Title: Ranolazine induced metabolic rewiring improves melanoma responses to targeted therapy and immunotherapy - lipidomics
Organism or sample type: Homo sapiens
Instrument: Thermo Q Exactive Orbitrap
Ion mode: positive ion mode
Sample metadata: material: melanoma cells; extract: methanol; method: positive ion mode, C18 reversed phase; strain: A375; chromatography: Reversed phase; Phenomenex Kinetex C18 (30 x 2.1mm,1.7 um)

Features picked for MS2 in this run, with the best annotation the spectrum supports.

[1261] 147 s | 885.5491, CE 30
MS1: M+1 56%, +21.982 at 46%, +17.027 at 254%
MZ=67.0551 abundance=25 assignment=C5H7+
MZ=69.0708 abundance=27 assignment=C5H9+
MZ=79.0551 abundance=19 assignment=C6H7+
MZ=81.0707 abundance=43 assignment=C6H9+
MZ=83.0862 abundance=27 assignment=C6H11+
MZ=85.1017 abundance=7 assignment=C6H13+
MZ=91.0549 abundance=24 assignment=C7H7+
MZ=92.1026 abundance=6
MZ=93.0704 abundance=30 assignment=C7H9+
MZ=95.0862 abundance=49 assignment=C7H11+
MZ=97.1018 abundance=20 assignment=C7H13+
MZ=105.0705 abundance=18 assignment=C8H9+
MZ=107.0860 abundance=15 assignment=C8H11+
MZ=109.1019 abundance=28 assignment=C8H13+
MZ=111.1170 abundance=6 assignment=C8H15+
MZ=119.0860 abundance=22 assignment=C9H11+
MZ=121.1014 abundance=22 assignment=C9H13+
MZ=123.1174 abundance=10 assignment=C9H15+
MZ=131.0859 abundance=8 assignment=C10H11+
MZ=133.1015 abundance=15 assignment=C10H13+
MZ=135.1175 abundance=19 assignment=C10H15+
MZ=145.1022 abundance=8 assignment=C11H13+
MZ=147.1170 abundance=11 assignment=C11H15+
MZ=149.1331 abundance=10 assignment=C11H17+
MZ=157.1010 abundance=7
MZ=161.1322 abundance=6
MZ=163.1488 abundance=6 assignment=C12H19+
MZ=203.1798 abundance=20 assignment=C15H23+
MZ=265.2531 abundance=10 assignment=C18H33O+
MZ=290.2123 abundance=6
MZ=339.2901 abundance=100 assignment=C21H39O3+
MZ=370.8567 abundance=6
MZ=393.2975 abundance=9
MZ=474.1317 abundance=6
MZ=625.5182 abundance=56 assignment=C34H74O7P+
MZ=663.1611 abundance=7
Annotation: Likely formula C47H81O13P ([M+H]+, ion C47H82O13P+). Likely class: Glycerophospholipids. Confidence 0.98.

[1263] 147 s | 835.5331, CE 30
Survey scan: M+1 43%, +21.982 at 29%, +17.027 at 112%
MZ=59.0611 abundance=28
MZ=67.0550 abundance=43 assignment=C5H7+
MZ=81.0707 abundance=32 assignment=C6H9+
MZ=83.0860 abundance=23 assignment=C6H11+
MZ=92.1057 abundance=25
MZ=95.0862 abundance=33 assignment=C7H11+
MZ=121.1021 abundance=25 assignment=C9H13+
MZ=135.1164 abundance=29
MZ=450.9819 abundance=26
MZ=561.6417 abundance=31
MZ=575.5016 abundance=100
MZ=650.5190 abundance=38
Annotation: Likely formula C43H79O13P ([M+H]+, ion C43H80O13P+). Likely class: Glycerophospholipids. Confidence 1.00.

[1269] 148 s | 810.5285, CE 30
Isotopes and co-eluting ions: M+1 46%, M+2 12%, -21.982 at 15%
MZ=57.0708 abundance=17 assignment=C4H9+
MZ=60.0428 abundance=13
MZ=67.0551 abundance=27 assignment=C5H7+
MZ=69.0709 abundance=24 assignment=C5H9+
MZ=71.0867 abundance=15 assignment=C5H11+
MZ=79.0550 abundance=16 assignment=C6H7+
MZ=81.0708 abundance=33 assignment=C6H9+
MZ=83.0862 abundance=27 assignment=C6H11+
MZ=91.0550 abundance=19 assignment=C7H7+
MZ=92.1026 abundance=58
MZ=93.0706 abundance=26 assignment=C7H9+
MZ=95.0862 abundance=44 assignment=C7H11+
MZ=97.1019 abundance=16 assignment=C7H13+
MZ=107.0860 abundance=16 assignment=C8H11+
MZ=119.0859 abundance=24 assignment=C9H11+
MZ=121.1018 abundance=15 assignment=C9H13+
MZ=184.0742 abundance=24
MZ=190.8267 abundance=14
MZ=275.9103 abundance=16
MZ=339.2913 abundance=74 assignment=C21H39O3+
MZ=439.2908 abundance=16
MZ=535.3987 abundance=14
MZ=625.5217 abundance=100
Annotation: PS 38:5, C44H76NO10P, [M+H]+; phosphatidylserine by its class-specific fragments.

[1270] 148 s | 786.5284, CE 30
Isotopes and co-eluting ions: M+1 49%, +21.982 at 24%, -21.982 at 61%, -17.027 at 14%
MZ=55.0553 abundance=7 assignment=C4H7+
MZ=62.0287 abundance=7
MZ=67.0552 abundance=22 assignment=C5H7+
MZ=69.0707 abundance=15 assignment=C5H9+
MZ=81.0707 abundance=24 assignment=C6H9+
MZ=83.0862 abundance=11 assignment=C6H11+
MZ=92.1035 abundance=38
MZ=95.0863 abundance=39 assignment=C7H11+
MZ=97.1015 abundance=14 assignment=C7H13+
MZ=109.1017 abundance=19 assignment=C8H13+
MZ=121.1015 abundance=17 assignment=C9H13+
MZ=123.1170 abundance=10 assignment=C9H15+
MZ=124.0270 abundance=9
MZ=135.1173 abundance=16 assignment=C10H15+
MZ=572.9269 abundance=9
MZ=601.5187 abundance=100
MZ=657.7399 abundance=9
Annotation: [M+H]+ of PS 36:3, C42H76NO10P (rule-based lipid annotation). Only the total of carbons and double bonds is known.

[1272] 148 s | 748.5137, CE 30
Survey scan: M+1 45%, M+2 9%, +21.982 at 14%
MZ=55.0553 abundance=9 assignment=C4H7+
MZ=57.0708 abundance=18 assignment=C4H9+
MZ=67.0553 abundance=19 assignment=C5H7+
MZ=71.0863 abundance=24 assignment=C5H11+
MZ=81.0707 abundance=28 assignment=C6H9+
MZ=83.0862 abundance=29 assignment=C6H11+
MZ=92.1014 abundance=38
MZ=92.1071 abundance=19
MZ=95.0861 abundance=32 assignment=C7H11+
MZ=97.1020 abundance=14 assignment=C7H13+
MZ=109.1018 abundance=13 assignment=C8H13+
MZ=129.9666 abundance=12
MZ=135.9787 abundance=11
MZ=168.0513 abundance=11 assignment=C4H10NO6+
MZ=184.0735 abundance=28
MZ=563.5071 abundance=100 assignment=C36H67O4+
MZ=576.5032 abundance=22 assignment=C36H66NO4+
Annotation: [M+H]+ of PS 33:1, C39H74NO10P (rule-based lipid annotation).

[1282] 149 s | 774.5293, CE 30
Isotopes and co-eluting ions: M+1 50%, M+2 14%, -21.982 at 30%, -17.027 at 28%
MZ=67.0551 abundance=24 assignment=C5H7+
MZ=69.0707 abundance=16 assignment=C5H9+
MZ=75.9553 abundance=11
MZ=81.0706 abundance=28 assignment=C6H9+
MZ=83.0863 abundance=18 assignment=C6H11+
MZ=92.1037 abundance=20
MZ=95.0861 abundance=34 assignment=C7H11+
MZ=97.1017 abundance=29 assignment=C7H13+
MZ=109.1017 abundance=21 assignment=C8H13+
MZ=121.1016 abundance=22 assignment=C9H13+
MZ=123.1172 abundance=17 assignment=C9H15+
MZ=135.1166 abundance=16
MZ=184.0735 abundance=47
MZ=296.6891 abundance=11
MZ=383.2349 abundance=10 assignment=C21H36O4P+
MZ=589.5186 abundance=100
MZ=752.4550 abundance=11
Annotation: Fragments are those of a phosphatidylserine. Mass fits PS 35:2, C41H76NO10P, as [M+H]+. Only the total of carbons and double bonds is known.

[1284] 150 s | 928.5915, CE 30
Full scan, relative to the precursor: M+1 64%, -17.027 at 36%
MZ=92.1017 abundance=91
MZ=92.1067 abundance=45
MZ=138.0872 abundance=40
MZ=175.1320 abundance=41
MZ=256.2458 abundance=43
MZ=268.0869 abundance=37 assignment=C13H17O4P+•
MZ=283.8252 abundance=41
MZ=348.3442 abundance=38
MZ=358.8496 abundance=36
MZ=421.4260 abundance=41
MZ=651.5341 abundance=100 assignment=C36H76O7P+
MZ=775.3831 abundance=40
Annotation: Fragments are those of a phosphatidylinositol. Mass fits PI 40:6, C49H83O13P, as [M+NH4]+.

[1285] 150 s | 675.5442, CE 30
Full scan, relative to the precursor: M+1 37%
MZ=86.0972 abundance=8 assignment=C5H12N+
MZ=125.0000 abundance=3
MZ=184.0735 abundance=100 assignment=C5H15NO4P+
Annotation: sphingomyelin; SM 32:1;O2; C37H75N2O6P; [M+H]+. Only the total of carbons and double bonds is known.

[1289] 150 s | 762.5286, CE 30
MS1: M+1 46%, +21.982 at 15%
MZ=55.0551 abundance=8 assignment=C4H7+
MZ=57.0709 abundance=22 assignment=C4H9+
MZ=67.0550 abundance=12 assignment=C5H7+
MZ=69.0708 abundance=15 assignment=C5H9+
MZ=71.0863 abundance=20 assignment=C5H11+
MZ=81.0708 abundance=21 assignment=C6H9+
MZ=83.0863 abundance=18 assignment=C6H11+
MZ=85.1020 abundance=12 assignment=C6H13+
MZ=88.0399 abundance=5 assignment=C3H6NO2+
MZ=92.0998 abundance=4
MZ=92.1058 abundance=6
MZ=93.0705 abundance=4
MZ=95.0862 abundance=30 assignment=C7H11+
MZ=97.1018 abundance=12 assignment=C7H13+
MZ=107.0862 abundance=3
MZ=109.1016 abundance=17 assignment=C8H13+
MZ=111.1174 abundance=7 assignment=C8H15+
MZ=121.1016 abundance=9 assignment=C9H13+
MZ=123.1172 abundance=6 assignment=C9H15+
MZ=135.1170 abundance=10 assignment=C10H15+
MZ=140.1251 abundance=2
MZ=149.1323 abundance=4
MZ=151.1366 abundance=3
MZ=151.1489 abundance=4
MZ=184.0728 abundance=4
MZ=237.2217 abundance=4
MZ=239.2366 abundance=5
MZ=265.2527 abundance=7
MZ=291.2051 abundance=3
MZ=313.2745 abundance=4 assignment=C19H37O3+
MZ=352.2846 abundance=4
MZ=577.5197 abundance=100 assignment=C37H69O4+
MZ=703.5875 abundance=3
MZ=706.8152 abundance=3
Annotation: Lipid: PS 34:1 (C40H76NO10P, [M+H]+).

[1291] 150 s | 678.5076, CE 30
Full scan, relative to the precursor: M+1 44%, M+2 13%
MZ=86.0971 abundance=8 assignment=C5H12N+
MZ=92.1033 abundance=4
MZ=125.0003 abundance=3
MZ=184.0735 abundance=100 assignment=C5H15NO4P+
Annotation: PC 28:0, C36H72NO8P, [M+H]+; phosphatidylcholine by its class-specific fragments.

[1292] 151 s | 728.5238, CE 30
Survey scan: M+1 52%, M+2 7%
MZ=59.0614 abundance=4
MZ=86.0973 abundance=6 assignment=C5H12N+
MZ=91.9359 abundance=3
MZ=92.1054 abundance=4
MZ=132.1385 abundance=10 assignment=C7H18NO+
MZ=184.0736 abundance=100 assignment=C5H15NO4P+
MZ=403.7275 abundance=4
MZ=462.8658 abundance=4
MZ=497.7655 abundance=4
Annotation: Level 3: PC 32:3 | C40H74NO8P | [M+H]+.

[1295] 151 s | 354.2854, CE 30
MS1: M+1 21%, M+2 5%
MZ=57.0706 abundance=6 assignment=C4H9+
MZ=59.0501 abundance=21 assignment=C3H7O+
MZ=87.0446 abundance=8 assignment=C4H7O2+
MZ=92.1044 abundance=27
MZ=103.0758 abundance=100 assignment=C5H11O2+
MZ=150.1262 abundance=8
MZ=223.0768 abundance=9
Annotation: Likely formula C17H36O6 ([M+NH4]+, ion C17H40NO6+). Likely class: Organooxygen compounds. Confidence 0.91.
Structure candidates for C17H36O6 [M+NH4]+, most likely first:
CCCCOCCOCCOCOCCOCCOCCCC, p=24%
other, p=76%

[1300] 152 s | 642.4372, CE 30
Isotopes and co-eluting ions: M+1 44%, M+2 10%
MZ=57.0345 abundance=3
MZ=57.0708 abundance=4 assignment=C4H9+
MZ=59.0614 abundance=3
MZ=69.0344 abundance=7 assignment=C4H5O+
MZ=71.0863 abundance=5 assignment=C5H11+
MZ=81.0343 abundance=5 assignment=C5H5O+
MZ=81.0706 abundance=4 assignment=C6H9+
MZ=83.0498 abundance=9 assignment=C5H7O+
MZ=83.0862 abundance=2
MZ=85.1019 abundance=2
MZ=91.0549 abundance=100 assignment=C7H7+
MZ=92.1026 abundance=4
MZ=95.0497 abundance=2
MZ=95.0863 abundance=5 assignment=C7H11+
MZ=97.1019 abundance=3
MZ=105.0340 abundance=12 assignment=C7H5O+
MZ=109.1015 abundance=3
MZ=111.0446 abundance=13 assignment=C6H7O2+
MZ=129.0550 abundance=18 assignment=C6H9O3+
MZ=267.2682 abundance=3
MZ=413.3262 abundance=5
Annotation: Likely formula C38H56O7 ([M+NH4]+, ion C38H60NO7+). Confidence 0.93.
Structure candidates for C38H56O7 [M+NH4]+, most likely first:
CCCCCCCCCCCCCCCCCC(=O)OCC(O)C1OC(c2ccccc2)OC2COC(c3ccccc3)OC21, p=11%
CC(C)CCCCCCCCCCCCCCC(=O)OCC(O)C1OC(c2ccccc2)OC2COC(c3ccccc3)OC21, p=4%
other, p=85%

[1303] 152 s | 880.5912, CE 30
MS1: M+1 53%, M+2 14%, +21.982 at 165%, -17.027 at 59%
MZ=67.0555 abundance=7 assignment=C5H7+
MZ=69.0707 abundance=18 assignment=C5H9+
MZ=71.0862 abundance=8 assignment=C5H11+
MZ=81.0707 abundance=19 assignment=C6H9+
MZ=83.0863 abundance=16 assignment=C6H11+
MZ=92.1030 abundance=23
MZ=95.0861 abundance=23 assignment=C7H11+
MZ=97.1014 abundance=17 assignment=C7H13+
MZ=109.1013 abundance=11 assignment=C8H13+
MZ=135.1169 abundance=11 assignment=C10H15+
MZ=137.1315 abundance=8
MZ=146.9976 abundance=6
MZ=244.2041 abundance=7
MZ=254.9092 abundance=7
MZ=265.2526 abundance=11
MZ=603.5349 abundance=100 assignment=C39H71O4+
Annotation: [M+NH4]+ of PI 36:2, C45H83O13P (rule-based lipid annotation).

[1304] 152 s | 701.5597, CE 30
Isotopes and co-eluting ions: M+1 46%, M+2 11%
MZ=86.0971 abundance=8 assignment=C5H12N+
MZ=125.0000 abundance=4
MZ=184.0735 abundance=100 assignment=C5H15NO4P+
Annotation: Lipid: SM 34:2;O2 (C39H77N2O6P, [M+H]+).

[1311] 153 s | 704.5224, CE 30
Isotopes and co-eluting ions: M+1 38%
MZ=86.0971 abundance=8 assignment=C5H12N+
MZ=125.0000 abundance=2
MZ=184.0735 abundance=100 assignment=C5H15NO4P+
Annotation: Level 3: PC 30:1 | C38H74NO8P | [M+H]+.

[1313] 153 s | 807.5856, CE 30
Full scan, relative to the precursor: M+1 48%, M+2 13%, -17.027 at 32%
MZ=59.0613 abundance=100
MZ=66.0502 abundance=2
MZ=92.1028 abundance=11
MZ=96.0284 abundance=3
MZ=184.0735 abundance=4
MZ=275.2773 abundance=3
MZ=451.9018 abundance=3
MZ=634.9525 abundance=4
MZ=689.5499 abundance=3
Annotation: No annotation.

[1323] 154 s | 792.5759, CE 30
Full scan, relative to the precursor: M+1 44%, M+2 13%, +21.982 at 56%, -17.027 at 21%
MZ=67.0553 abundance=18 assignment=C5H7+
MZ=69.0707 abundance=26 assignment=C5H9+
MZ=71.0647 abundance=7
MZ=81.0707 abundance=14 assignment=C6H9+
MZ=83.0861 abundance=23 assignment=C6H11+
MZ=92.1019 abundance=14
MZ=95.0863 abundance=23 assignment=C7H11+
MZ=97.1019 abundance=9 assignment=C7H13+
MZ=109.1016 abundance=10 assignment=C8H13+
MZ=111.1169 abundance=11 assignment=C8H15+
MZ=139.1130 abundance=9 assignment=C9H15O+
MZ=141.8291 abundance=9
MZ=184.0733 abundance=12
MZ=265.2526 abundance=24
MZ=513.4906 abundance=10 assignment=C32H65O4+
MZ=603.5346 abundance=100
Annotation: Level 3: PG 36:2 | C42H79O10P | [M+NH4]+.
